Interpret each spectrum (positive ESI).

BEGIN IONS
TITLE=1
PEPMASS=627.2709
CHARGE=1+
212.107 25
241.109 25
242.113 20
268.097 999 C16H14NO3+
286.108 388 C16H16NO4+
313.131 270 C18H19NO4+•
314.136 361 C15H22O7+•
END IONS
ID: Ion formula C36H39N2O8+; adduct and structure open. Class: Coumarins and derivatives. Retention time: 603 s.
Chance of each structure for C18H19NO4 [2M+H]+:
- Coumarin 314, CCOC(=O)c1cc2cc3c4c(c2oc1=O)CCCN4CCC3 (0.30)
- none of these (0.70)

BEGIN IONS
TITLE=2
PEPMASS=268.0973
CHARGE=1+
184.113 35 C13H14N+ loss of C3O3
212.107 119 C14H14NO+ loss of C2O2
240.104 12
268.097 999 C16H14NO3+ (precursor)
END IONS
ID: Ion formula C16H14NO3+; adduct and structure open. Class: Coumarins and derivatives. Retention time: 546 s.
Chance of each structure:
- Coumarin 343, O=C(O)c1cc2cc3c4c(c2oc1=O)CCCN4CCC3 as [M+H-H2O]+ (0.30)
- Cc1cc(=O)oc2c1c(=O)n1c3c(cccc23)CCC1 as [M+H]+ (0.04)
- none of these (0.66)

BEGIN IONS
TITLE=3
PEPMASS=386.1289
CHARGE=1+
74.097 52
92.050 29 C6H6N+
106.065 52 C7H8N+
108.044 60 C6H6NO+
122.033 17
156.012 102 C6H6NO2S+
197.082 31
202.097 28 C11H12N3O+
215.094 27 C11H11N4O+
215.807 18
229.109 566 C12H13N4O+
230.117 236
231.124 298 C12H15N4O+
293.070 50 C12H13N4O3S+ loss of C6H7N
305.127 30
307.820 20
311.082 39
320.152 57
386.129 999 C18H20N5O3S+ (precursor)
END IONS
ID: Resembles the [M+H]+ spectrum of Sulfapyrazole (Cc1cc(NS(=O)(=O)c2ccc(N)cc2)n(-c2ccccc2)n1, m/z 329.1067); the precursor differs by +C2H3NO. That gives C18H19N5O3S ([M+H]+). The formula is firmer than the structure. Retention time: 580 s.

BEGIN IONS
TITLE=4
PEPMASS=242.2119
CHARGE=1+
55.055 39 C4H7+
67.055 94 C5H7+
69.070 77 C5H9+
71.050 141 C4H7O+
79.054 32 C6H7+
81.070 169 C6H9+
83.086 98 C6H11+
90.948 22
91.054 28 C7H7+
93.070 75 C7H9+
95.086 226 C7H11+
97.065 33 C6H9O+
97.101 43 C7H13+
105.070 30 C8H9+
107.085 43 C8H11+
109.101 151 C8H13+
111.081 30 C7H11O+
114.091 22 C6H12NO+
118.943 53
119.086 57 C9H11+
121.101 20 C9H13+
133.101 62 C10H13+
136.953 27
147.117 41 C11H15+ loss of C3H13NO2
149.133 26 C11H17+ loss of C3H11NO2
159.970 47
175.148 111 C13H19+ loss of CH9NO2
177.956 151
177.980 59
192.175 40 C13H22N+ loss of CH6O2
193.159 37 C13H21O+ loss of CH7NO
195.967 25
200.972 25
210.185 209 C13H24NO+ loss of CH4O
225.186 69 C14H25O2+ loss of NH3
242.212 999 C14H28NO2+ (precursor)
END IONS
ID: Ion formula C14H28NO2+; adduct and structure open. Retention time: 590 s.

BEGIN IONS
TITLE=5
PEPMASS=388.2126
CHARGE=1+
70.958 37
74.097 385 C4H12N+
105.034 234 C7H5O+
134.962 44
163.075 999 C10H11O2+
199.782 52
269.102 75
288.115 42
END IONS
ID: Ion formula C22H30NO5+; adduct and structure open. Retention time: 669 s.

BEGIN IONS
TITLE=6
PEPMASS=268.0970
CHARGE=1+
184.112 34 C13H14N+ loss of C3O3
212.107 102 C14H14NO+ loss of C2O2
240.102 11 C15H14NO2+ loss of CO
268.097 999 C16H14NO3+ (precursor)
END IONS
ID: Ion formula C16H14NO3+; adduct and structure open. Class: Coumarins and derivatives. Retention time: 609 s.
Chance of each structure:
- Coumarin 343, O=C(O)c1cc2cc3c4c(c2oc1=O)CCCN4CCC3 as [M+H-H2O]+ (0.30)
- Cc1cc(=O)oc2c1c(=O)n1c3c(cccc23)CCC1 as [M+H]+ (0.04)
- none of these (0.66)

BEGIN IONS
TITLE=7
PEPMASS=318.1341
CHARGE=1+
74.097 42 C4H12N+
240.066 376 C14H10NO3+ loss of C3H10O2
253.988 24
258.077 603 C14H12NO4+ loss of C3H8O
272.061 27
272.092 999 C15H14NO4+ loss of C2H6O
277.139 23
290.103 668 C15H16NO5+ loss of C2H4
END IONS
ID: C17H20NO5+; most likely C17H19NO5 as [M+H]+. No structure assigned. Retention time: 529 s.

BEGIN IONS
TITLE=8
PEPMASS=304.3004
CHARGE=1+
57.925 10
58.066 151 C3H8N+
91.054 432 C7H7+
176.008 11
212.238 219 C14H30N+ loss of C7H8
227.184 23
240.051 12
304.300 999 C21H38N+ (precursor)
END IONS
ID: Ion formula C21H38N+; adduct and structure open. Retention time: 575 s.

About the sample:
Instrument: Q Exactive
Study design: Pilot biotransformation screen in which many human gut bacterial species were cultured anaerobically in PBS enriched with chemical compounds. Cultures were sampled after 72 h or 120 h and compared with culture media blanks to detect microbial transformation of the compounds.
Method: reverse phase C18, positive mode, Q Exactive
Run type: pooled QC
Dataset: Human Gut Bacteria Biotransformation test on PBS
